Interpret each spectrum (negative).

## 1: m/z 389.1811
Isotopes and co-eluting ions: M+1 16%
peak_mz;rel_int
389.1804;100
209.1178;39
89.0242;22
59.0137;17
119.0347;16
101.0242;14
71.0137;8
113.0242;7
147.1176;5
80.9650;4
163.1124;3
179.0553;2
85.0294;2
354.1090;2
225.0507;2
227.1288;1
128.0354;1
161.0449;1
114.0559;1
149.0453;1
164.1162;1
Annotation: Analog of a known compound (CC(C)=CCc1cc(OC2OC(CO)C(O)C(O)C2O)cc(CC=C(C)C)c1C(O)C(=O)O); mass difference -76.0313, -C6H4. That gives C18H30O9 ([M-H]-). The scaffold is a hypothesis. Retention time: 3.4 min. CE 30.
Annotated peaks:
- m/z 59.0137 C2H3O2-
- m/z 71.0137 C3H3O2-
- m/z 85.0294 C4H5O2-
- m/z 89.0242 C3H5O3-
- m/z 101.0242 C4H5O3-
- m/z 113.0242 C5H5O3-
- m/z 119.0347 C4H7O4-
- m/z 149.0453 C5H9O5-
- m/z 179.0553 C6H11O6-
- m/z 209.1178 C12H17O3- (loss of C6H12O6)
- m/z 227.1288 C12H19O4- (loss of C6H10O5)
- m/z 389.1804 C18H29O9- precursor

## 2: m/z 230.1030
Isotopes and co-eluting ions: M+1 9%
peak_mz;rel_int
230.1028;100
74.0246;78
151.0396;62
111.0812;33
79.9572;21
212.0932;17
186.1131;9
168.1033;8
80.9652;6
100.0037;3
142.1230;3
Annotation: Formula C10H17NO5, ion [M-H]-. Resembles Suberyl glycine (O=C(O)CCCCCCC(=O)NCC(=O)O) but not peak for peak; possibly an isomer. Compound class: Organic acids and derivatives > Carboxylic acids and derivatives. Retention time: 3.4 min. CE 30.
Annotated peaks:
- m/z 74.0246 C2H4NO2- (loss of C8H12O3)
- m/z 100.0037 C3H2NO3- (loss of C7H14O2)
- m/z 111.0812 C7H11O- (loss of C3H5NO4)
- m/z 142.1230 C8H16NO- (loss of C2O4)
- m/z 168.1033 C9H14NO2- (loss of CH2O3)
- m/z 186.1131 C9H16NO3- (loss of CO2)
- m/z 212.0932 C10H14NO4- (loss of H2O)
- m/z 230.1028 C10H16NO5- precursor

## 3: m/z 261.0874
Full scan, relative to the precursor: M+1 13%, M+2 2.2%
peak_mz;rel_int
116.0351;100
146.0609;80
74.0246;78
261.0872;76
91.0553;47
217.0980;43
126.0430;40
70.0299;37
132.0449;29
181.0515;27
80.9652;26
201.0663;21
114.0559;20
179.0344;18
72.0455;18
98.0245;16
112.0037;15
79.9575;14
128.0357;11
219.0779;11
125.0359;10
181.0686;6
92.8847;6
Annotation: Composition C13H13N2O4-; not identified further. Likely class: Carboxylic acids and derivatives. Retention time: 3.4 min. CE 30.
Annotated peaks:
- m/z 70.0299 C3H4NO- (loss of C10H9NO3)
- m/z 72.0455 C3H6NO- (loss of C10H7NO3)
- m/z 74.0246 C2H4NO2- (loss of C11H9NO2)
- m/z 91.0553 C7H7- (loss of C6H6N2O4)
- m/z 98.0245 C4H4NO2- (loss of C9H9NO2)
- m/z 112.0037 C4H2NO3- (loss of C9H11NO)
- m/z 114.0559 C5H8NO2- (loss of C8H5NO2)
- m/z 116.0351 C4H6NO3- (loss of C9H7NO)
- m/z 125.0359 C5H5N2O2- (loss of C8H8O2)
- m/z 126.0430 C5H6N2O2-•
- m/z 128.0357 C5H6NO3- (loss of C8H7NO)
- m/z 132.0449 C8H6NO- (loss of C5H7NO3)
- m/z 146.0609 C9H8NO- (loss of C4H5NO3)
- m/z 179.0344 C9H7O4- (loss of C4H6N2)
- m/z 201.0663 C11H9N2O2- (loss of C2H4O2)
- m/z 217.0980 C12H13N2O2- (loss of CO2)
- m/z 219.0779 C11H11N2O3- (loss of C2H2O)
- m/z 261.0872 C13H13N2O4- precursor

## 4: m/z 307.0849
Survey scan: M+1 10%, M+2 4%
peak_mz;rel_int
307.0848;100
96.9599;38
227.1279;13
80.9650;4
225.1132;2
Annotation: Likely formula C12H20O7S ([M-H]-, ion C12H19O7S-). Retention time: 3.4 min. CE 30.
Annotated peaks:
- m/z 80.9650 HO3S-
- m/z 96.9599 HO4S-
- m/z 225.1132 C12H17O4- (loss of H2O3S)
- m/z 227.1279 C12H19O4- (loss of SO3)
- m/z 307.0848 C12H19O7S- precursor

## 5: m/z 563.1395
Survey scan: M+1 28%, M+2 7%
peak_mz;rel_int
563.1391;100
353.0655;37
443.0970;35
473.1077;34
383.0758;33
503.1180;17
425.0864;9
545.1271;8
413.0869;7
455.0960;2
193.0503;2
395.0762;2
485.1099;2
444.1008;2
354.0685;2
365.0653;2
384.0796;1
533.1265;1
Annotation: [M-H]-, C26H28O14, o1c(-c2ccc(O)cc2)cc(=O)c2c(O)c(C3OCC(O)C(O)C3O)c(O)c(C3OC(CO)C(O)C(O)C3O)c12, Isoschaftoside [level 2]. (Flavonoids). Retention time: 3.4 min. CE 30.
Annotated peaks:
- m/z 353.0655 C19H13O7-
- m/z 365.0653 C20H13O7- (loss of C6H14O7)
- m/z 383.0758 C20H15O8- (loss of C6H12O6)
- m/z 395.0762 C21H15O8- (loss of C5H12O6)
- m/z 413.0869 C21H17O9- (loss of C5H10O5)
- m/z 425.0864 C22H17O9- (loss of C4H10O5)
- m/z 443.0970 C22H19O10- (loss of C4H8O4)
- m/z 455.0960 C23H19O10- (loss of C3H8O4)
- m/z 473.1077 C23H21O11- (loss of C3H6O3)
- m/z 503.1180 C24H23O12- (loss of C2H4O2)
- m/z 563.1391 C26H27O14- precursor

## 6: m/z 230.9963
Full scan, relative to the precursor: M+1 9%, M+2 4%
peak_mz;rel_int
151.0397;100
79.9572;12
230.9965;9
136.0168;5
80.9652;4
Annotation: Likely formula C8H8O6S ([M-H]-, ion C8H7O6S-). Retention time: 3.4 min. CE 30.
Annotated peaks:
- m/z 80.9652 HO3S- (loss of C8H6O3)
- m/z 151.0397 C8H7O3- (loss of SO3)
- m/z 230.9965 C8H7O6S- precursor
Structure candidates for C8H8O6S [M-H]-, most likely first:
- 2-[4-(sulfooxy)phenyl]acetic acid, O=C(O)Cc1ccc(OS(=O)(=O)O)cc1 (0.35)
- 3-Hydroxyphenylaceitic acid sulfate, O=C(O)Cc1cccc(OS(=O)(=O)O)c1 (0.04)
- not listed (0.61)

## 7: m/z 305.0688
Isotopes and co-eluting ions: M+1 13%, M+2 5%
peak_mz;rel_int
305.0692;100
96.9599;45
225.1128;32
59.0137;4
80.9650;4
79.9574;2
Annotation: Likely formula C12H18O7S ([M-H]-, ion C12H17O7S-). Retention time: 3.4 min. CE 30.
Annotated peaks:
- m/z 59.0137 C2H3O2-
- m/z 80.9650 HO3S-
- m/z 96.9599 HO4S-
- m/z 225.1128 C12H17O4- (loss of SO3)
- m/z 305.0692 C12H17O7S- precursor
Structure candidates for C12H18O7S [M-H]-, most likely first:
- Sulfo jasmonate, O=C(O)CC1CCC(=O)C1CC=CCCOS(=O)(=O)O (0.30)
- CC(C=CCC1C(=O)CCC1CC(=O)O)OS(=O)(=O)O (0.07)
- not listed (0.63)

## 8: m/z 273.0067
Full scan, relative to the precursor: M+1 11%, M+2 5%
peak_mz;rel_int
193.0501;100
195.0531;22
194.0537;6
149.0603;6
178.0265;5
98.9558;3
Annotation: Likely formula C10H10O7S ([M-H]-, ion C10H9O7S-). Likely class: Cinnamic acids and derivatives. Retention time: 3.4 min. CE 30.
Annotated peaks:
- m/z 149.0603 C9H9O2- (loss of CO5S)
- m/z 193.0501 C10H9O4- (loss of SO3)
Structure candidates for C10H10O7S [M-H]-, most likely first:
- ferulic acid 4-sulfate, COc1cc(C=CC(=O)O)ccc1OS(=O)(=O)O (0.48)
- Isoferulic acid 3-sulfate, COc1ccc(C=CC(=O)O)cc1OS(=O)(=O)O (0.09)
- not listed (0.43)

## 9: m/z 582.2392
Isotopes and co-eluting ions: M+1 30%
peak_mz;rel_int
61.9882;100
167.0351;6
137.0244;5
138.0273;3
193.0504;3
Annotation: Not annotated. Retention time: 3.4 min. CE 30.

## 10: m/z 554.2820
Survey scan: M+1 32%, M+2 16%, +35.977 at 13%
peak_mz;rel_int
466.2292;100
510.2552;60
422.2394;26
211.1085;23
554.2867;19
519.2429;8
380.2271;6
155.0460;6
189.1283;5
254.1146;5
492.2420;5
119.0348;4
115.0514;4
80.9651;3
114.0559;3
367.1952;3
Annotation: Likely formula C25H41N5O9 ([M-H]-, ion C25H40N5O9-). Likely class: Polypeptides. Retention time: 3.4 min. CE 30.
Annotated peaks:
- m/z 119.0348 C4H7O4-
- m/z 155.0460 C6H7N2O3-
- m/z 189.1283 C13H17O-
- m/z 211.1085 C10H15N2O3-
- m/z 254.1146 C11H16N3O4-
- m/z 422.2394 C20H32N5O5- (loss of C5H8O4)
- m/z 466.2292 C21H32N5O7- (loss of C4H8O2)
- m/z 510.2552 C23H36N5O8- (loss of C2H4O)
- m/z 554.2867 C25H40N5O9- precursor
Structure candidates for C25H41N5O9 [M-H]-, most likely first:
- CC(=O)NC(C(=O)NC(C(=O)NC(C(=O)N1CCCC1C(=O)N1CCCC1C(=O)O)C(C)C)C(C)O)C(C)O (in silico) (0.20)
- not listed (0.80)

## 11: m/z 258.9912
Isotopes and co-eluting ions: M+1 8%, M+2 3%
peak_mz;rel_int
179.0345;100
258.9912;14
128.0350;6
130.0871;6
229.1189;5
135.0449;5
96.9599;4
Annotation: Likely formula C9H8O7S ([M-H]-, ion C9H7O7S-). Retention time: 3.4 min. CE 30.
Annotated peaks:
- m/z 96.9599 HO4S- (loss of C9H6O3)
- m/z 135.0449 C8H7O2- (loss of CO5S)
- m/z 179.0345 C9H7O4- (loss of SO3)
- m/z 258.9912 C9H7O7S- precursor
Structure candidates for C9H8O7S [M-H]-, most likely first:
- 2-hydroxy-3-(4-sulfooxyphenyl)prop-2-enoic acid, O=C(O)C(O)=Cc1ccc(OS(=O)(=O)O)cc1 (0.07)
- caffeic acid 3-sulfate, O=C(O)C=Cc1ccc(O)c(OS(=O)(=O)O)c1 (0.06)
- Caffeic acid 4-O-sulfate, O=C(O)C=Cc1ccc(OS(=O)(=O)O)c(O)c1 (0.05)
- not listed (0.82)

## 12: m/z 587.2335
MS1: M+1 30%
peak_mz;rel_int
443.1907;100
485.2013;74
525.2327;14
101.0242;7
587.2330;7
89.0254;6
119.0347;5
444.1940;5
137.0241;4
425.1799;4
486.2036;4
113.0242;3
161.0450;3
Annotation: Likely formula C27H40O14 ([M-H]-, ion C27H39O14-). Likely class: Saccharolipids. Retention time: 3.5 min. CE 30.
Annotated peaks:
- m/z 101.0242 C4H5O3-
- m/z 119.0347 C4H7O4-
- m/z 137.0241 C7H5O3-
- m/z 425.1799 C21H29O9- (loss of C6H10O5)
- m/z 443.1907 C21H31O10- (loss of C6H8O4)
- m/z 485.2013 C23H33O11- (loss of C4H6O3)
- m/z 525.2327 C26H37O11- (loss of CH2O3)
- m/z 587.2330 C27H39O14- precursor

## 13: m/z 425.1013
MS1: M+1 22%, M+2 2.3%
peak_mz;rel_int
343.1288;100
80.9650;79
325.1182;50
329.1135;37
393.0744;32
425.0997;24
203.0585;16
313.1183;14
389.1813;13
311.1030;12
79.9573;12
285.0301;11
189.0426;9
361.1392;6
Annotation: Likely formula C18H22N2O8S ([M-H]-, ion C18H21N2O8S-). Retention time: 3.5 min. CE 30.
Annotated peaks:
- m/z 80.9650 HO3S-
- m/z 203.0585 C11H9NO3-•
- m/z 285.0301 C11H11NO6S-•
- m/z 311.1030 C17H15N2O4- (loss of CH6O4S)
- m/z 313.1183 C17H17N2O4- (loss of CH4O4S)
- m/z 325.1182 C18H17N2O4- (loss of H4O4S)
- m/z 329.1135 C17H17N2O5- (loss of CH4O3S)
- m/z 343.1288 C18H19N2O5- (loss of H2O3S)
- m/z 361.1392 C18H21N2O6- (loss of O2S)
- m/z 393.0744 C17H17N2O7S- (loss of CH4O)
- m/z 425.0997 C18H21N2O8S- precursor

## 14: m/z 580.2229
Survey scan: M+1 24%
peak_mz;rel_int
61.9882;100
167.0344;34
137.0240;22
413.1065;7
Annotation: No annotation. Retention time: 3.5 min. CE 30.

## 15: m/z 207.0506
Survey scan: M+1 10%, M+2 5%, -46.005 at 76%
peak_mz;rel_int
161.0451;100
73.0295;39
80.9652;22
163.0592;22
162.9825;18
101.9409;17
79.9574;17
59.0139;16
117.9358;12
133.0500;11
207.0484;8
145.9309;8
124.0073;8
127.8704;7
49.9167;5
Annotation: Composition C7H11O7-; not identified further. Retention time: 3.5 min. CE 30.
Annotated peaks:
- m/z 59.0139 C2H3O2- (loss of C5H8O5)
- m/z 73.0295 C3H5O2- (loss of C4H6O5)
- m/z 133.0500 C5H9O4- (loss of C2H2O3)
- m/z 161.0451 C6H9O5- (loss of CH2O2)
- m/z 207.0484 C7H11O7- precursor

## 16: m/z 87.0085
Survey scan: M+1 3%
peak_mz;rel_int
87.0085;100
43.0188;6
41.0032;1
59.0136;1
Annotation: Composition C3H3O3-; not identified further. Retention time: 3.5 min. CE 30.
Annotated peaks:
- m/z 41.0032 C2HO- (loss of CH2O2)
- m/z 43.0188 C2H3O- (loss of CO2)
- m/z 59.0136 C2H3O2- (loss of CO)
- m/z 87.0085 C3H3O3- precursor

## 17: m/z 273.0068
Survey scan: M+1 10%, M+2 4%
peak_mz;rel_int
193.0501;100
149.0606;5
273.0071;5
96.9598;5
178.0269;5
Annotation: Likely formula C10H10O7S ([M-H]-, ion C10H9O7S-). Likely class: Cinnamic acids and derivatives. Retention time: 3.5 min. CE 30.
Annotated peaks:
- m/z 96.9598 HO4S- (loss of C10H8O3)
- m/z 149.0606 C9H9O2- (loss of CO5S)
- m/z 193.0501 C10H9O4- (loss of SO3)
- m/z 273.0071 C10H9O7S- precursor
Structure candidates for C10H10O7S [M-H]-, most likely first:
- ferulic acid 4-sulfate, COc1cc(C=CC(=O)O)ccc1OS(=O)(=O)O (0.48)
- Isoferulic acid 3-sulfate, COc1ccc(C=CC(=O)O)cc1OS(=O)(=O)O (0.09)
- not listed (0.43)

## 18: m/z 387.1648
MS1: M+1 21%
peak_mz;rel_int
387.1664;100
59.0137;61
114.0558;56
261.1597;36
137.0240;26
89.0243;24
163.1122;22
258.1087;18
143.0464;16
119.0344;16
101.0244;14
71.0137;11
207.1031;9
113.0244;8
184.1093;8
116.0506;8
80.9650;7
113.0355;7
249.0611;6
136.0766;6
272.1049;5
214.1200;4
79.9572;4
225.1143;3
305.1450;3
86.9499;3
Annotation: Likely formula C18H28O9 ([M-H]-, ion C18H27O9-). Likely class: Fatty Acyls. Retention time: 3.5 min. CE 30.
Annotated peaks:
- m/z 59.0137 C2H3O2-
- m/z 71.0137 C3H3O2-
- m/z 89.0243 C3H5O3-
- m/z 101.0244 C4H5O3-
- m/z 113.0244 C5H5O3-
- m/z 119.0344 C4H7O4-
- m/z 137.0240 C7H5O3-
- m/z 163.1122 C11H15O-
- m/z 207.1031 C12H15O3- (loss of C6H12O6)
- m/z 249.0611 C9H13O8- (loss of C9H14O)
- m/z 387.1664 C18H27O9- precursor

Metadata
Species: Mus musculus
Mass spectrometer: Thermo Orbitrap Exploris 120
Time: 8 weeks
Extract: 80% methanol-water
Dose: 12 mg/kg
Treatment: sodium fluoride (gavage)
Material: ileal contents
Strain: C57BL/6J
Title: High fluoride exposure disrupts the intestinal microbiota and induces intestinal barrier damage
